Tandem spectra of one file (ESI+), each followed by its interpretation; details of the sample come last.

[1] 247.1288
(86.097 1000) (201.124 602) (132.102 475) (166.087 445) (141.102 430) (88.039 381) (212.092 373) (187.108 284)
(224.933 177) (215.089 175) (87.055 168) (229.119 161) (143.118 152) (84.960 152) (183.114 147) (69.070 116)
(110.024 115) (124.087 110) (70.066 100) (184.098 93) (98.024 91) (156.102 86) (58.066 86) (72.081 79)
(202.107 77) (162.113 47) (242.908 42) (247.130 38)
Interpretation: C10H18N2O5, [M+H]+: aspartylleucine or an isomer (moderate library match). C(C(C)C)C(NC(=O)C(N)CC(=O)O)C(=O)O. Class: Organic acids and derivatives > Carboxylic acids and derivatives. RT 0.5 min.
Peaks:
69.070 C5H9+ (loss of C5H10N2O5)
70.066 C4H8N+ (loss of C6H11NO5)
72.081 C4H10N+ (loss of C6H9NO5)
86.097 C5H12N+ (loss of C5H7NO5)
87.055 C3H7N2O+ (loss of C7H12O4)
88.039 C3H6NO2+ (loss of C7H13NO3)
98.024 C4H4NO2+ (loss of C6H15NO3)
110.024 C5H4NO2+ (loss of C5H15NO3)
132.102 C6H14NO2+ (loss of C4H5NO3)
141.102 C7H13N2O+ (loss of C3H6O4)
143.118 C7H15N2O+ (loss of C3H4O4)
156.102 C8H14NO2+ (loss of C2H5NO3)
166.087 C9H12NO2+ (loss of CH7NO3)
184.098 C9H14NO3+ (loss of CH5NO2)
187.108 C8H15N2O3+ (loss of C2H4O2)
201.124 C9H17N2O3+ (loss of CH2O2)
212.092 C10H14NO4+ (loss of H2O + NH3)
229.119 C10H17N2O4+ (loss of H2O)
247.130 C10H19N2O5+ precursor

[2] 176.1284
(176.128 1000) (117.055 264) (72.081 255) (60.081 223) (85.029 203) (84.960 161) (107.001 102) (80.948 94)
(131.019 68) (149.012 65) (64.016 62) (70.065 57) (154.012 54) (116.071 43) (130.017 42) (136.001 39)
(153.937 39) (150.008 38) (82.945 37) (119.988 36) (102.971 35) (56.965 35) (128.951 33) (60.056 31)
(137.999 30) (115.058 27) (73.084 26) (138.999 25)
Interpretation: The ion is C8H18NO3+. RT 0.4 min.
Peaks:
60.081 C3H10N+ (loss of C5H8O3)
70.065 C4H8N+ (loss of C4H10O3)
72.081 C4H10N+ (loss of C4H8O3)
85.029 C4H5O2+ (loss of C4H13NO)
116.071 C5H10NO2+ (loss of C3H8O)
117.055 C5H9O3+ (loss of C3H9N)
176.128 C8H18NO3+ precursor

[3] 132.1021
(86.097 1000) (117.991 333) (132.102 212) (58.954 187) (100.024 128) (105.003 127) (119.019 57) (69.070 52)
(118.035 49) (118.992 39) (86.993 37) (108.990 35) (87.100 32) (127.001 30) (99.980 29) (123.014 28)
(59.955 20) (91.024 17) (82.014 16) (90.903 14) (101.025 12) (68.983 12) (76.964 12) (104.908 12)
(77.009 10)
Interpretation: C6H14NO2+; most likely C6H13NO2 as [M+H]+. No structure assigned. RT 0.3 min.
Peaks:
69.070 C5H9+ (loss of CH5NO2)
86.097 C5H12N+ (loss of CH2O2)
132.102 C6H14NO2+ precursor

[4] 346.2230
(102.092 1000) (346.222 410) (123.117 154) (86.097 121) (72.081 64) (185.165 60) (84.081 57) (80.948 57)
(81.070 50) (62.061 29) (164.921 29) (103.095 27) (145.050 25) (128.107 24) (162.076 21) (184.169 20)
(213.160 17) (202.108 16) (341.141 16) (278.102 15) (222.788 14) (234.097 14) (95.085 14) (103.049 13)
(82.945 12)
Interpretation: C17H32NO6+; most likely C17H31NO6 as [M+H]+. No structure assigned. RT 0.5 min.
Structure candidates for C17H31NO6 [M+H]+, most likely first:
CC1(C)CC(OC(=O)CCC(=O)OCCO)CC(C)(C)N1CCO (in silico) 16%
CC1(C)CC(OCCOC(=O)CCC(=O)O)CC(C)(C)N1CCO (in silico) 5%
not listed 79%
Peaks:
72.081 C4H10N+
81.070 C6H9+
84.081 C5H10N+
86.097 C5H12N+
102.092 C5H12NO+
123.117 C9H15+
346.222 C17H32NO6+ precursor

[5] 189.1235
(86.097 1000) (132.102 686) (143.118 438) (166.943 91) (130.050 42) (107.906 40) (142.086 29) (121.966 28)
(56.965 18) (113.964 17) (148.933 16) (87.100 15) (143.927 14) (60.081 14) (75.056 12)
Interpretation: C8H17N2O3+; most likely C8H16N2O3 as [M+H]+. No structure assigned. Class: Carboxylic acids and derivatives. RT 0.6 min.
Structure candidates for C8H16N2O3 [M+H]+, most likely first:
Gly-Ile, CCC(C)C(NC(=O)CN)C(=O)O 15%
Gly-Leu, CC(C)CC(NC(=O)CN)C(=O)O 12%
not listed 73%
Peaks:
86.097 C5H12N+ (loss of C3H5NO3)
130.050 C5H8NO3+ (loss of C3H9N)
132.102 C6H14NO2+ (loss of C2H3NO)
143.118 C7H15N2O+ (loss of CH2O2)

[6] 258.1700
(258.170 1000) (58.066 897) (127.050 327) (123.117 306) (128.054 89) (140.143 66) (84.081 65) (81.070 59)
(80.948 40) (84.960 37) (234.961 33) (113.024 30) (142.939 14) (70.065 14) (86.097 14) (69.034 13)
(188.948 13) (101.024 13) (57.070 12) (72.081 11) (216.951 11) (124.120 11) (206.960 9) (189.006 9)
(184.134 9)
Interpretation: C13H24NO4+; most likely C13H23NO4 as [M+H]+. No structure assigned. RT 0.6 min.
Structure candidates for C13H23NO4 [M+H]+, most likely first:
4-oxo-4-(2,2,6,6-tetramethylpiperidin-4-yl)oxybutanoic acid, CC1(C)CC(OC(=O)CCC(=O)O)CC(C)(C)N1 13%
COC(=O)CC(=O)OC1CC(C)(C)NC(C)(C)C1 4%
not listed 83%
Peaks:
58.066 C3H8N+
81.070 C6H9+ (loss of C7H15NO4)
84.081 C5H10N+ (loss of C8H14O4)
123.117 C9H15+ (loss of C4H9NO4)
140.143 C9H18N+ (loss of C4H6O4)
258.170 C13H24NO4+ precursor

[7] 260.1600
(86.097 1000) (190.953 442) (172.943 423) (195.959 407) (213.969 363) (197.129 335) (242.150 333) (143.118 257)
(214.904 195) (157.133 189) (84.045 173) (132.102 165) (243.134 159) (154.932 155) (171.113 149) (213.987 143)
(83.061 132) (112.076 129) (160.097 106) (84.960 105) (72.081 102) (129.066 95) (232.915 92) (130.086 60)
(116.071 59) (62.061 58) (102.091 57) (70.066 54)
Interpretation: C11H22N3O4+; most likely C11H21N3O4 as [M+H]+. No structure assigned. Class: Carboxylic acids and derivatives. RT 0.5 min.
Peaks:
62.061 C2H8NO+ (loss of C9H14N2O3)
70.066 C4H8N+ (loss of C7H14N2O4)
72.081 C4H10N+ (loss of C7H12N2O4)
83.061 C4H7N2+ (loss of C7H15NO4)
84.045 C4H6NO+ (loss of C7H16N2O3)
86.097 C5H12N+ (loss of C6H10N2O4)
102.091 C5H12NO+ (loss of C6H10N2O3)
112.076 C6H10NO+ (loss of C5H12N2O3)
116.071 C5H10NO2+ (loss of C6H12N2O2)
129.066 C5H9N2O2+ (loss of C6H13NO2)
130.086 C6H12NO2+ (loss of C5H10N2O2)
132.102 C6H14NO2+ (loss of C5H8N2O2)
143.118 C7H15N2O+ (loss of C4H7NO3)
157.133 C8H17N2O+ (loss of C3H5NO3)
160.097 C7H14NO3+ (loss of C4H8N2O)
171.113 C8H15N2O2+ (loss of C3H7NO2)
197.129 C10H17N2O2+ (loss of CH5NO2)
242.150 C11H20N3O3+ (loss of H2O)
243.134 C11H19N2O4+ (loss of NH3)

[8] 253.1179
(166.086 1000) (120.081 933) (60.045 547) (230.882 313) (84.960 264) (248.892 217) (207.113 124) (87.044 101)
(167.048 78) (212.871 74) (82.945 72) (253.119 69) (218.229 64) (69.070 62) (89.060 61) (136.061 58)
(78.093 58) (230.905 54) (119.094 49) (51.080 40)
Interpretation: [M+H]+ of C12H16N2O4: Ser-phe, NC(CO)C(=O)NC(Cc1ccccc1)C(=O)O, or an isomer much like it. Class: Carboxylic acids and derivatives. RT 0.9 min.
Structure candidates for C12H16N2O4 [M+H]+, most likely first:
Ser-phe, NC(CO)C(=O)NC(Cc1ccccc1)C(=O)O 95%
not listed 5%
Peaks:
60.045 C2H6NO+ (loss of C10H11NO3)
69.070 C5H9+ (loss of C7H8N2O4)
87.044 C4H7O2+ (loss of C8H10N2O2)
89.060 C4H9O2+ (loss of C8H8N2O2)
120.081 C8H10N+ (loss of C4H7NO4)
136.061 C4H10NO4+ (loss of C8H7N)
166.086 C9H12NO2+ (loss of C3H5NO2)
207.113 C11H15N2O2+ (loss of CH2O2)
253.119 C12H17N2O4+ precursor

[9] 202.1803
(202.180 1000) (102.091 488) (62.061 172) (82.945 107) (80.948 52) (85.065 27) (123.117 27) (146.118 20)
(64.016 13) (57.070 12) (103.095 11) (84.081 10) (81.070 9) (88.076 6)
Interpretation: Neutral formula C11H23NO2 ([M+H]+); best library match 4-Hydroxy-1-(2-hydroxyethyl)-2,2,6,6-tetramethylpiperidine, SMILES CC1(C)CC(O)CC(C)(C)N1CCO. RT 0.3 min.
Peaks:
62.061 C2H8NO+ (loss of C9H16O)
81.070 C6H9+ (loss of C5H15NO2)
84.081 C5H10N+ tetrahydropyridinium (piperidine type)
85.065 C5H9O+ (loss of C6H15NO)
88.076 C4H10NO+ (loss of C7H14O)
102.091 C5H12NO+ (loss of C6H12O)
123.117 C9H15+ (loss of C2H9NO2)
146.118 C7H16NO2+ (loss of C4H8)
202.180 C11H24NO2+ precursor

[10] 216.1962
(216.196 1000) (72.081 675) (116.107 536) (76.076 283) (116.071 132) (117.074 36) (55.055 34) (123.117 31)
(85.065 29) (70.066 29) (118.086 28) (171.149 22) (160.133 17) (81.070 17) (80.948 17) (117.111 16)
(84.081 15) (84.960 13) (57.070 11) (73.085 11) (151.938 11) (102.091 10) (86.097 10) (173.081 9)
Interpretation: C12H26NO2+; most likely C12H25NO2 as [M+H]+. No structure assigned. RT 0.5 min.
Structure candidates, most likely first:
1-(2-hydroxypropyl)-2,2,6,6-tetramethylpiperidin-4-ol, CC(O)CN1C(C)(C)CC(O)CC1(C)C as [M+H]+ 15%
1-(3-hydroxypropyl)-2,2,6,6-tetramethylpiperidin-4-ol, CC1(C)CC(O)CC(C)(C)N1CCCO as [M+H]+ (in silico) 8%
CC1(C)CC(O)CC(C)(C)[N+]1(C)CCO as [M]+ 3%
not listed 74%
Peaks:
55.055 C4H7+ (loss of C8H19NO2)
70.066 C4H8N+ (loss of C8H18O2)
72.081 C4H10N+ (loss of C8H16O2)
76.076 C3H10NO+ (loss of C9H16O)
85.065 C5H9O+ (loss of C7H17NO)
116.071 C5H10NO2+ (loss of C7H16)
116.107 C6H14NO+ (loss of C6H12O)
118.086 C5H12NO2+ (loss of C7H14)
123.117 C9H15+ (loss of C3H11NO2)
216.196 C12H26NO2+ precursor

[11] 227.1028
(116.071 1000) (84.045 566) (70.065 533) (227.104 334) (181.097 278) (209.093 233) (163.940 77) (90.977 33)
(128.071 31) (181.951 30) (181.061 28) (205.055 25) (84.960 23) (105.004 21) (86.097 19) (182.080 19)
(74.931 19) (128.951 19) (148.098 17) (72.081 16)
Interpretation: [M+H]+ of PyroGlu-Pro (C10H14N2O4); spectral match. O=C1CCC(C(=O)N2CCCC2C(=O)O)N1. Belongs to Carboxylic acids and derivatives. RT 0.5 min.
Peaks:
70.065 C4H8N+ pyrrolinium (proline/pyrrolidine immonium)
72.081 C4H10N+ (loss of C6H5NO4)
84.045 C4H6NO+ (loss of C6H9NO3)
86.097 C5H12N+ (loss of C5H3NO4)
116.071 C5H10NO2+ (loss of C5H5NO2)
128.071 C6H10NO2+ (loss of C4H5NO2)
181.097 C9H13N2O2+ (loss of CH2O2)
209.093 C10H13N2O3+ (loss of H2O)
227.104 C10H15N2O4+ precursor

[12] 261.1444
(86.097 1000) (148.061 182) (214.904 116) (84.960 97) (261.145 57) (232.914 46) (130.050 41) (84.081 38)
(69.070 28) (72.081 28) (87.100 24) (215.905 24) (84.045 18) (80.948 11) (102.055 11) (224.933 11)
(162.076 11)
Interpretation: [M+H]+ of C11H20N2O5. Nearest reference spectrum Leu-Glu, CC(C)CC(N)C(=O)NC(CCC(=O)O)C(=O)O; the fit is partial, so an isomer is as likely. The spectrum does not separate it from Isoleucylglutamate (CCC(C)C(N)C(=O)NC(CCC(=O)O)C(=O)O). Belongs to Organic acids and derivatives > Carboxylic acids and derivatives. RT 0.4 min.
Peaks:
69.070 C5H9+ (loss of C6H12N2O5)
72.081 C4H10N+ (loss of C7H11NO5)
84.045 C4H6NO+ (loss of C7H15NO4)
84.081 C5H10N+ (loss of C6H11NO5)
86.097 C5H12N+ (loss of C6H9NO5)
102.055 C4H8NO2+ (loss of C7H13NO3)
130.050 C5H8NO3+ (loss of C6H13NO2)
148.061 C5H10NO4+ (loss of C6H11NO)
162.076 C6H12NO4+ (loss of C5H9NO)
261.145 C11H21N2O5+ precursor

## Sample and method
Source given for the study: environmental samples
Acquired on: Q Exactive
Preparation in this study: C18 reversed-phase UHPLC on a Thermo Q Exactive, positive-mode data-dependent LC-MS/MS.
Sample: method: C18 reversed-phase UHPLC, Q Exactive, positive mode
Title: EMP 500 Metabolomics
